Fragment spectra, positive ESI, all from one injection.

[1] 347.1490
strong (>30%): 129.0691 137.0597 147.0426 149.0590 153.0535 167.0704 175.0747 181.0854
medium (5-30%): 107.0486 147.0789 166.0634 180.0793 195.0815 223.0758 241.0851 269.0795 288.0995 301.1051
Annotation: Likely formula C19H22O6 ([M+H]+, ion C19H23O6+). Observed at 3.5 min.
Assigned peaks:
- 301.1051 C17H17O5+ (loss of C2H6O)
- 288.0995 C16H16O5+•
- 269.0795 C16H13O4+ (loss of C3H10O2)
- 241.0851 C15H13O3+ (loss of C4H10O3)
- 181.0854 C10H13O3+ (loss of C9H10O3)
- 175.0747 C11H11O2+ (loss of C8H12O4)
- 167.0704 C9H11O3+ (loss of C10H12O3)
- 153.0535 C8H9O3+ (loss of C11H14O3)
- 149.0590 C9H9O2+ (loss of C10H14O4)
- 147.0789 C10H11O+
- 147.0426 C9H7O2+
- 129.0691 C10H9+
- 107.0486 C7H7O+

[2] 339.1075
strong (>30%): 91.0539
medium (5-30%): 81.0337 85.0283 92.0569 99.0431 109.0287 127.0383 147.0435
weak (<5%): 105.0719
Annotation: Ion formula C16H19O8+; adduct and structure open. Observed at 3.6 min.
Possible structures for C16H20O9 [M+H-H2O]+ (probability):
- O=C(O)CC(=O)OCC1OC(OCc2ccccc2)C(O)C(O)C1O (0.30)
- not listed (0.70)
Assigned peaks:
- 147.0435 C9H7O2+ (loss of C7H12O6)
- 127.0383 C6H7O3+
- 109.0287 C6H5O2+
- 99.0431 C5H7O2+
- 91.0539 C7H7+
- 85.0283 C4H5O2+
- 81.0337 C5H5O+

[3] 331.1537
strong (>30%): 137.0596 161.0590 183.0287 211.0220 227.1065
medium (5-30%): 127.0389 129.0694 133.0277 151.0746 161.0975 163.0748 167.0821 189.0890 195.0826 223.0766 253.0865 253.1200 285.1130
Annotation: Ion formula C19H23O5+; adduct and structure open. Observed at 3.6 min.
Assigned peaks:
- 253.1200 C17H17O2+ (loss of C2H6O3)
- 227.1065 C15H15O2+ (loss of C4H8O3)
- 189.0890 C12H13O2+ (loss of C7H10O3)
- 183.0287 C8H7O5+ (loss of C11H16)
- 163.0748 C10H11O2+ (loss of C9H12O3)
- 161.0590 C10H9O2+ (loss of C9H14O3)
- 151.0746 C9H11O2+ (loss of C10H12O3)
- 133.0277 C8H5O2+ (loss of C11H18O3)
- 129.0694 C10H9+
- 127.0389 C6H7O3+

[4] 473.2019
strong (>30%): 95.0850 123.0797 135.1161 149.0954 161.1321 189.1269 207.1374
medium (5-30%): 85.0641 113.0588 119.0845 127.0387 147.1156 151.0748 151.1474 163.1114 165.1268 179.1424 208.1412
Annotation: Ion formula C22H33O11+; adduct and structure open. Observed at 3.7 min.
Assigned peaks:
- 207.1374 C13H19O2+
- 189.1269 C13H17O+
- 179.1424 C12H19O+
- 165.1268 C11H17O+
- 163.1114 C11H15O+
- 161.1321 C12H17+
- 151.1474 C11H19+
- 151.0748 C9H11O2+
- 149.0954 C10H13O+
- 147.1156 C11H15+
- 135.1161 C10H15+
- 127.0387 C6H7O3+
- 123.0797 C8H11O+
- 119.0845 C9H11+
- 113.0588 C6H9O2+
- 95.0850 C7H11+
- 85.0641 C5H9O+

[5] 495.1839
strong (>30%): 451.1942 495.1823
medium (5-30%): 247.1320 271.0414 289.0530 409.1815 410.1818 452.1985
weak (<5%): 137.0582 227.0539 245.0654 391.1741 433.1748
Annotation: Likely formula C22H32O11 ([M+Na]+, ion C22H32NaO11+). Observed at 3.7 min.
Assigned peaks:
- 495.1823 C22H32NaO11+ precursor
- 451.1942 C21H32NaO9+ (loss of CO2)
- 409.1815 C19H30NaO8+ (loss of C3H2O3)
- 391.1741 C21H27O7+ (loss of CH5NaO4)
- 271.0414 C9H12NaO8+
- 247.1320 C15H19O3+
- 245.0654 C10H13O7+
- 227.0539 C10H11O6+

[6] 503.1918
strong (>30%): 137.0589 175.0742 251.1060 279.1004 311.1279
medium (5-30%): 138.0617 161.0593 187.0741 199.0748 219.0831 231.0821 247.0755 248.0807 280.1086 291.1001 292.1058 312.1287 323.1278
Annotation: Level 2: Dehydrodiconiferyl alcohol 4-O-beta-D-glucopyranoside | C26H32O11 | [M+H-H2O]+ | COc1cc(C2Oc3c(OC)cc(C=CCO)cc3C2CO)ccc1OC1OC(CO)C(O)C(O)C1O Isomers are not excluded. Observed at 3.8 min.
Assigned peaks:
- 323.1278 C20H19O4+ (loss of C6H12O6)
- 311.1279 C19H19O4+ (loss of C7H12O6)
- 291.1001 C19H15O3+
- 279.1004 C18H15O3+
- 251.1060 C17H15O2+
- 247.0755 C17H11O2+
- 199.0748 C13H11O2+
- 187.0741 C12H11O2+
- 175.0742 C11H11O2+
- 161.0593 C10H9O2+

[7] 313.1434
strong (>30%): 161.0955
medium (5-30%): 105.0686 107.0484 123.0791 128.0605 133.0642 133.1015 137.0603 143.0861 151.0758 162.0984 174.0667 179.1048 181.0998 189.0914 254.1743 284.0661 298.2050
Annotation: Ion formula C19H21O4+; adduct and structure open. Observed at 3.8 min.
Assigned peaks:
- 189.0914 C12H13O2+ (loss of C7H8O2)
- 181.0998 C14H13+ (loss of C5H8O4)
- 179.1048 C11H15O2+ (loss of C8H6O2)
- 161.0955 C11H13O+ (loss of C8H8O3)
- 133.1015 C10H13+ (loss of C9H8O4)
- 133.0642 C9H9O+ (loss of C10H12O3)
- 123.0791 C8H11O+ (loss of C11H10O3)
- 107.0484 C7H7O+
- 105.0686 C8H9+

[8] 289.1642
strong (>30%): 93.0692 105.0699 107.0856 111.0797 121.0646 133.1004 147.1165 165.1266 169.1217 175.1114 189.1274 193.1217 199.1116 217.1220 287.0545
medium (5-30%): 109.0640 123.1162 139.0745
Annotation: Likely formula C14H24O6 ([M+H]+, ion C14H25O6+). Observed at 3.9 min.
Possible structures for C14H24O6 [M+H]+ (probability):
- 3,10-dihydroxy-4,9-dimethyldodec-6-enedioic acid, CC(CC=CCC(C)C(O)CC(=O)O)C(O)CC(=O)O (0.48)
- not listed (0.52)
Assigned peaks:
- 217.1220 C14H17O2+ (loss of H8O4)
- 199.1116 C14H15O+ (loss of H10O5)
- 193.1217 C12H17O2+ (loss of C2H8O4)
- 189.1274 C13H17O+ (loss of CH8O5)
- 175.1114 C12H15O+ (loss of C2H10O5)
- 169.1217 C10H17O2+ (loss of C4H8O4)
- 165.1266 C11H17O+ (loss of C3H8O5)
- 147.1165 C11H15+ (loss of C3H10O6)
- 139.0745 C8H11O2+ (loss of C6H14O4)
- 133.1004 C10H13+ (loss of C4H12O6)
- 123.1162 C9H15+ (loss of C5H10O6)
- 121.0646 C8H9O+ (loss of C6H16O5)
- 111.0797 C7H11O+ (loss of C7H14O5)
- 109.0640 C7H9O+ (loss of C7H16O5)
- 107.0856 C8H11+ (loss of C6H14O6)
- 105.0699 C8H9+ (loss of C6H16O6)
- 93.0692 C7H9+ (loss of C7H16O6)

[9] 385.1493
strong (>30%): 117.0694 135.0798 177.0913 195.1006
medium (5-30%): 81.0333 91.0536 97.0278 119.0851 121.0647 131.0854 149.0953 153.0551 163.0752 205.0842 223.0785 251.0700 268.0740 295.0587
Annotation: Ion formula C18H25O9+; adduct and structure open. Observed at 3.9 min.
Assigned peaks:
- 251.0700 C16H11O3+ (loss of C2H14O6)
- 205.0842 C12H13O3+ (loss of C6H12O6)
- 195.1006 C11H15O3+ (loss of C7H10O6)
- 177.0913 C11H13O2+
- 163.0752 C10H11O2+
- 149.0953 C10H13O+
- 135.0798 C9H11O+
- 131.0854 C10H11+
- 121.0647 C8H9O+
- 119.0851 C9H11+
- 117.0694 C9H9+
- 97.0278 C5H5O2+
- 91.0536 C7H7+
- 81.0333 C5H5O+

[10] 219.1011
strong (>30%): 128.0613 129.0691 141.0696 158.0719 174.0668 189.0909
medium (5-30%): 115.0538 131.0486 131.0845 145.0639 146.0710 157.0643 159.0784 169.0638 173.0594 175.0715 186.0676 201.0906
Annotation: Ion formula C13H15O3+; adduct and structure open. Observed at 3.9 min.
Assigned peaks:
- 201.0906 C13H13O2+ (loss of H2O)
- 189.0909 C12H13O2+ (loss of CH2O)
- 186.0676 C12H10O2+•
- 174.0668 C11H10O2+•
- 173.0594 C11H9O2+ (loss of C2H6O)
- 169.0638 C12H9O+ (loss of CH6O2)
- 158.0719 C11H10O+•
- 157.0643 C11H9O+ (loss of C2H6O2)
- 146.0710 C10H10O+•
- 145.0639 C10H9O+ (loss of C3H6O2)
- 141.0696 C11H9+ (loss of C2H6O3)
- 131.0845 C10H11+ (loss of C3H4O3)
- 131.0486 C9H7O+ (loss of C4H8O2)
- 129.0691 C10H9+ (loss of C3H6O3)
- 128.0613 C10H8+•
- 115.0538 C9H7+ (loss of C4H8O3)

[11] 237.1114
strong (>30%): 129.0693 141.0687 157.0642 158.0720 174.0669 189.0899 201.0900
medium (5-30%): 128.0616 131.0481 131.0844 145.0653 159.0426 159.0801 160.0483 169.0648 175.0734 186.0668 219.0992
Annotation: Likely formula C13H16O4 ([M+H]+, ion C13H17O4+). Observed at 3.9 min.
Possible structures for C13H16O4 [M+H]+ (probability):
- COc1cc(C2OCC3COCC32)ccc1O (0.11)
- 7,7-bis(hydroxymethyl)-3-methoxy-8H-naphthalen-2-ol, COc1cc2c(cc1O)CC(CO)(CO)C=C2 (0.03)
- not listed (0.86)
Assigned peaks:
- 219.0992 C13H15O3+ (loss of H2O)
- 201.0900 C13H13O2+ (loss of 2 H2O)
- 189.0899 C12H13O2+ (loss of CH4O2)
- 186.0668 C12H10O2+•
- 174.0669 C11H10O2+•
- 169.0648 C12H9O+ (loss of CH8O3)
- 159.0801 C11H11O+ (loss of C2H6O3)
- 159.0426 C10H7O2+ (loss of C3H10O2)
- 158.0720 C11H10O+•
- 157.0642 C11H9O+ (loss of C2H8O3)
- 141.0687 C11H9+ (loss of C2H8O4)
- 131.0844 C10H11+ (loss of C3H6O4)
- 131.0481 C9H7O+ (loss of C4H10O3)
- 129.0693 C10H9+ (loss of C3H8O4)
- 128.0616 C10H8+•

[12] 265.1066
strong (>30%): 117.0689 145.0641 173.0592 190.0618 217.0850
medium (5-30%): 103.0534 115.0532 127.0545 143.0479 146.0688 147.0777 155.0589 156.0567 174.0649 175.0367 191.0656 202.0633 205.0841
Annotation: Ion formula C14H17O5+; adduct and structure open. Observed at 4.0 min.
Assigned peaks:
- 217.0850 C13H13O3+ (loss of CH4O2)
- 205.0841 C12H13O3+ (loss of C2H4O2)
- 190.0618 C11H10O3+•
- 173.0592 C11H9O2+ (loss of C3H8O3)
- 156.0567 C11H8O+•
- 145.0641 C10H9O+ (loss of C4H8O4)
- 143.0479 C10H7O+ (loss of C4H10O4)
- 127.0545 C10H7+ (loss of C4H10O5)
- 117.0689 C9H9+ (loss of C5H8O5)
- 115.0532 C9H7+ (loss of C5H10O5)
- 103.0534 C8H7+ (loss of C6H10O5)

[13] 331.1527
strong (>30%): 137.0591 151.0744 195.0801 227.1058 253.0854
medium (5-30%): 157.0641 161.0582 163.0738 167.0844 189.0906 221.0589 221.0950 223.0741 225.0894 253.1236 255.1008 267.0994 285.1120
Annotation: Ion formula C19H23O5+; adduct and structure open. Observed at 4.0 min.
Assigned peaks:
- 285.1120 C17H17O4+ (loss of C2H6O)
- 267.0994 C17H15O3+ (loss of C2H8O2)
- 255.1008 C16H15O3+ (loss of C3H8O2)
- 253.0854 C16H13O3+ (loss of C3H10O2)
- 227.1058 C15H15O2+ (loss of C4H8O3)
- 225.0894 C15H13O2+ (loss of C4H10O3)
- 221.0950 C16H13O+ (loss of C3H10O4)
- 195.0801 C14H11O+ (loss of C5H12O4)
- 189.0906 C12H13O2+ (loss of C7H10O3)
- 167.0844 C13H11+ (loss of C6H12O5)
- 163.0738 C10H11O2+ (loss of C9H12O3)
- 161.0582 C10H9O2+ (loss of C9H14O3)
- 157.0641 C11H9O+ (loss of C8H14O4)
- 151.0744 C9H11O2+ (loss of C10H12O3)

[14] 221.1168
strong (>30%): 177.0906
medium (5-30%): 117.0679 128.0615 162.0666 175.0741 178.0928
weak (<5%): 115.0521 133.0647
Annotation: Ion formula C13H17O3+; adduct and structure open. Observed at 4.1 min.
Possible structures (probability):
- COc1cc(CCC=O)cc2c1OC(C)C2 as [M+H]+ (0.17)
- 2-methoxy-6-(oxiran-2-ylmethyl)-4-prop-2-enylphenol, C=CCc1cc(CC2CO2)c(O)c(OC)c1 as [M+H]+ (0.06)
- 3-(2-hydroxy-3-methoxy-5-prop-2-enylphenyl)propane-1,2-diol, C=CCc1cc(CC(O)CO)c(O)c(OC)c1 as [M+H-H2O]+ (0.05)
- not listed (0.72)
Assigned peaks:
- 177.0906 C11H13O2+ (loss of C2H4O)
- 175.0741 C11H11O2+ (loss of C2H6O)
- 162.0666 C10H10O2+•
- 133.0647 C9H9O+ (loss of C4H8O2)

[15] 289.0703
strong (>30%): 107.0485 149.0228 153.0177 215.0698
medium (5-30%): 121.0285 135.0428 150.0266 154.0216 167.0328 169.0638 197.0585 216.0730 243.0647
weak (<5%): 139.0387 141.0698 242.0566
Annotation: Neutral formula C15H12O6 ([M+H]+); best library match Dihydrokaempferol, SMILES O=C1c2c(O)cc(O)cc2OC(c2ccc(O)cc2)C1O. Ambiguous: O=C1C(O)c2c(O)cc(O)cc2OC1c1ccc(O)cc1 fits too. Observed at 4.1 min.
Assigned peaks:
- 243.0647 C14H11O4+ (loss of CH2O2)
- 215.0698 C13H11O3+ (loss of C2H2O3)
- 197.0585 C13H9O2+ (loss of C2H4O4)
- 169.0638 C12H9O+ (loss of C3H4O5)
- 167.0328 C8H7O4+ (loss of C7H6O2)
- 153.0177 C7H5O4+ (loss of C8H8O2)
- 149.0228 C8H5O3+ (loss of C7H8O3)
- 139.0387 C7H7O3+ (loss of C8H6O3)
- 135.0428 C8H7O2+ (loss of C7H6O4)
- 121.0285 C7H5O2+ (loss of C8H8O4)
- 107.0485 C7H7O+ (loss of C8H6O5)

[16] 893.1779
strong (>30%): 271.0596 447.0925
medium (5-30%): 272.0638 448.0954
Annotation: Ion formula C42H37O22+; adduct and structure open. Observed at 4.1 min.
Assigned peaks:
- 447.0925 C21H19O11+
- 271.0596 C15H11O5+

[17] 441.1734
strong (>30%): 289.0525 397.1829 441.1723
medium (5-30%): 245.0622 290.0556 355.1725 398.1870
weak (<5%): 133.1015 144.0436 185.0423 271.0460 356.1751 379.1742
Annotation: Likely formula C19H30O10 ([M+Na]+, ion C19H30NaO10+). Observed at 4.2 min.
Assigned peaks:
- 441.1723 C19H30NaO10+ precursor
- 397.1829 C18H30NaO8+ (loss of CO2)
- 245.0622 C8H14NaO7+ (loss of C11H16O3)
- 185.0423 C6H10NaO5+
- 133.1015 C10H13+

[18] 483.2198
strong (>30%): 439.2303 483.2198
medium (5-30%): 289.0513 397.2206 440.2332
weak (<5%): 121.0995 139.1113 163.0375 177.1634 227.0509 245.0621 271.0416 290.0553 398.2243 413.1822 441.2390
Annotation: Likely formula C22H36O10 ([M+Na]+, ion C22H36NaO10+). Observed at 4.2 min.
Assigned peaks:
- 483.2198 C22H36NaO10+ precursor
- 439.2303 C21H36NaO8+ (loss of CO2)
- 397.2206 C21H33O7+ (loss of CH3NaO3)
- 289.0513 C9H14NaO9+ (loss of C13H22O)
- 271.0416 C9H12NaO8+
- 245.0621 C8H14NaO7+
- 227.0509 C8H12NaO6+
- 177.1634 C13H21+
- 163.0375 C9H7O3+
- 139.1113 C9H15O+

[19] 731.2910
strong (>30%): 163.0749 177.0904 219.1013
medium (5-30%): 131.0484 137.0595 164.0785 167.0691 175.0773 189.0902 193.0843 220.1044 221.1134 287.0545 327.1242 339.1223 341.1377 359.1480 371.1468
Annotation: Ion formula C37H47O15+; adduct and structure open. Observed at 4.3 min.
Assigned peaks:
- 371.1468 C21H23O6+
- 359.1480 C20H23O6+
- 341.1377 C20H21O5+
- 339.1223 C20H19O5+
- 287.0545 C15H11O6+
- 219.1013 C13H15O3+
- 193.0843 C11H13O3+
- 189.0902 C12H13O2+
- 177.0904 C11H13O2+
- 167.0691 C9H11O3+
- 163.0749 C10H11O2+
- 131.0484 C9H7O+

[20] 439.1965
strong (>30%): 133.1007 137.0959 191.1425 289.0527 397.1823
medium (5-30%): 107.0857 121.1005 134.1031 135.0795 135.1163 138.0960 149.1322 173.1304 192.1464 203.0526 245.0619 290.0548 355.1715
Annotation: Ion formula C22H31O9+; adduct and structure open. This ion alone may not settle the call. Observed at 4.3 min.
Assigned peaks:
- 397.1823 C20H29O8+ (loss of C2H2O)
- 355.1715 C18H27O7+ (loss of C4H4O2)
- 289.0527 C11H13O9+ (loss of C11H18)
- 191.1425 C13H19O+
- 149.1322 C11H17+
- 137.0959 C9H13O+
- 135.1163 C10H15+
- 135.0795 C9H11O+
- 133.1007 C10H13+
- 121.1005 C9H13+
- 107.0857 C8H11+

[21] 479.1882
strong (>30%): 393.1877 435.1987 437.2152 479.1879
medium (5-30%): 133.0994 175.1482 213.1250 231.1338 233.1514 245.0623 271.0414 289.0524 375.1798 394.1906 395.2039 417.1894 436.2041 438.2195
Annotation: Likely formula C22H32O10 ([M+Na]+, ion C22H32NaO10+). Observed at 4.3 min.
Possible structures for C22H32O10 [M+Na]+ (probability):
- CC1=CC(=O)CC(C)(C)C1C=CC(C)OC1OC(COC(=O)CC(=O)O)C(O)C(O)C1O (in silico) (0.19)
- not listed (0.81)
Assigned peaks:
- 479.1879 C22H32NaO10+ precursor
- 435.1987 C21H32NaO8+ (loss of CO2)
- 393.1877 C19H30NaO7+ (loss of C3H2O3)
- 375.1798 C21H27O6+ (loss of CH5NaO4)
- 271.0414 C9H12NaO8+
- 245.0623 C8H14NaO7+
- 231.1338 C13H20NaO2+
- 213.1250 C13H18NaO+
- 175.1482 C13H19+

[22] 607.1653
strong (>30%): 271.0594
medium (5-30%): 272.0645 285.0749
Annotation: Ion formula C28H31O15+; adduct and structure open. Observed at 4.4 min.
Assigned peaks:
- 285.0749 C16H13O5+
- 271.0594 C15H11O5+

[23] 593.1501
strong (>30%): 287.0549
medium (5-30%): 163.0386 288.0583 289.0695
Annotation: Likely formula C27H28O15 ([M+H]+, ion C27H29O15+). Likely class: Flavonoids. Observed at 4.4 min.
Assigned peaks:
- 289.0695 C15H13O6+
- 287.0549 C15H11O6+
- 163.0386 C9H7O3+

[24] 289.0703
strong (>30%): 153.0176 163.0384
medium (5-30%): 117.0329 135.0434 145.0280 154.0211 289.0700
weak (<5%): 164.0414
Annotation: Level 2: Eriodictyol | C15H12O6 | [M+H]+ | O=C1CC(c2ccc(O)c(O)c2)Oc2cc(O)cc(O)c21 Ambiguous: O=C1c2cc(O)cc(O)c2OCC1c1ccc(O)c(O)c1 fits too. Co-elutes with scan 23, which gives this ion as a fragment: possibly formed in the source. Observed at 4.4 min.
Assigned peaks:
- 289.0700 C15H13O6+ precursor
- 163.0384 C9H7O3+ (loss of C6H6O3)
- 153.0176 C7H5O4+ (loss of C8H8O2)
- 145.0280 C9H5O2+ (loss of C6H8O4)
- 135.0434 C8H7O2+ (loss of C7H6O4)
- 117.0329 C8H5O+ (loss of C7H8O5)

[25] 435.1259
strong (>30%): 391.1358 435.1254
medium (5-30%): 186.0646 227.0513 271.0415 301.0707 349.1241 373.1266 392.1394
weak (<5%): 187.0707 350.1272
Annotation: Likely formula C19H24O10 ([M+Na]+, ion C19H24NaO10+). Observed at 4.5 min.
Possible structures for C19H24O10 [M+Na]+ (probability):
- C=CCc1ccc(OC2OC(COC(=O)CC(=O)O)C(O)C(O)C2O)c(OC)c1 (0.45)
- not listed (0.55)
Assigned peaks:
- 435.1254 C19H24NaO10+ precursor
- 391.1358 C18H24NaO8+ (loss of CO2)
- 349.1241 C16H22NaO7+ (loss of C3H2O3)
- 301.0707 C16H13O6+ (loss of C3H11NaO4)
- 271.0415 C9H12NaO8+ (loss of C10H12O2)
- 227.0513 C8H12NaO6+

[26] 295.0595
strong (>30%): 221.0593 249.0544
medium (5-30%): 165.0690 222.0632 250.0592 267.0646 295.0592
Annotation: Ion formula C17H11O5+; adduct and structure open. Observed at 4.5 min.
Assigned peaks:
- 295.0592 C17H11O5+ precursor
- 267.0646 C16H11O4+ (loss of CO)
- 249.0544 C16H9O3+ (loss of CH2O2)
- 221.0593 C15H9O2+ (loss of C2H2O3)
- 165.0690 C13H9+ (loss of C4H2O5)

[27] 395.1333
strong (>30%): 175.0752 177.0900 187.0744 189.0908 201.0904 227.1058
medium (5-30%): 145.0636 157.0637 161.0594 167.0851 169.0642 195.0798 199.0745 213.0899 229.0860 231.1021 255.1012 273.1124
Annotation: Likely formula C19H22O9 ([M+H]+, ion C19H23O9+). Observed at 4.5 min.
Assigned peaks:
- 273.1124 C16H17O4+ (loss of C3H6O5)
- 255.1012 C16H15O3+ (loss of C3H8O6)
- 229.0860 C14H13O3+ (loss of C5H10O6)
- 227.1058 C15H15O2+ (loss of C4H8O7)
- 213.0899 C14H13O2+ (loss of C5H10O7)
- 201.0904 C13H13O2+ (loss of C6H10O7)
- 199.0745 C13H11O2+ (loss of C6H12O7)
- 195.0798 C14H11O+
- 189.0908 C12H13O2+
- 187.0744 C12H11O2+
- 177.0900 C11H13O2+
- 175.0752 C11H11O2+
- 169.0642 C12H9O+
- 167.0851 C13H11+
- 161.0594 C10H9O2+
- 157.0637 C11H9O+
- 145.0636 C10H9O+

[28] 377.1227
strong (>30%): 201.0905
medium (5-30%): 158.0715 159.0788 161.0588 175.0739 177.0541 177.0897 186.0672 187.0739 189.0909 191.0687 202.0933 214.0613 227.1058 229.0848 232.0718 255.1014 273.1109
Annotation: Likely formula C19H20O8 ([M+H]+, ion C19H21O8+). Observed at 4.5 min.
Assigned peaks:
- 273.1109 C16H17O4+ (loss of C3H4O4)
- 255.1014 C16H15O3+ (loss of C3H6O5)
- 232.0718 C13H12O4+•
- 229.0848 C14H13O3+ (loss of C5H8O5)
- 227.1058 C15H15O2+ (loss of C4H6O6)
- 214.0613 C13H10O3+•
- 201.0905 C13H13O2+ (loss of C6H8O6)
- 191.0687 C11H11O3+ (loss of C8H10O5)
- 189.0909 C12H13O2+ (loss of C7H8O6)
- 187.0739 C12H11O2+ (loss of C7H10O6)
- 186.0672 C12H10O2+•
- 177.0897 C11H13O2+
- 177.0541 C10H9O3+
- 175.0739 C11H11O2+
- 161.0588 C10H9O2+
- 159.0788 C11H11O+
- 158.0715 C11H10O+•

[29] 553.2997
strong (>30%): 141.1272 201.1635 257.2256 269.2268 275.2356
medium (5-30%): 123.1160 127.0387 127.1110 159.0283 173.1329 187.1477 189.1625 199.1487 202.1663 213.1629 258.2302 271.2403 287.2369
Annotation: Ion formula C29H45O10+; adduct and structure open. Observed at 5.1 min.
Possible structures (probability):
- C=C1C(OC2OC(CO)C(O)C(O)C2O)CC2C(C)(C)C(O)CCC2(C)C1CCC(C)=CCOC(=O)CC(=O)O as [M+H-H2O]+ (0.18)
- C=CC1(C)CCC2C(=CCC3C(C)(COC4OC(COC(=O)CC(=O)O)C(O)C(O)C4O)C(O)CCC23C)C1 as [M+H]+ (in silico) (0.07)
- not listed (0.75)
Assigned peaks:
- 287.2369 C20H31O+
- 275.2356 C19H31O+
- 271.2403 C20H31+
- 269.2268 C20H29+
- 257.2256 C19H29+
- 213.1629 C16H21+
- 201.1635 C15H21+
- 189.1625 C14H21+
- 187.1477 C14H19+
- 159.0283 C6H7O5+
- 141.1272 C9H17O+
- 127.1110 C8H15O+
- 127.0387 C6H7O3+
- 123.1160 C9H15+

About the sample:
Organism listed for the study: Homo sapiens
MS platform: maXis
Extract: ethanol
Material: oregano
Method: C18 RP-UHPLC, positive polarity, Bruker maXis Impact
Data set: CIAO C18-LC-MS/MS Positive Polarity
Keywords: fecal, plasma, food
MassIVE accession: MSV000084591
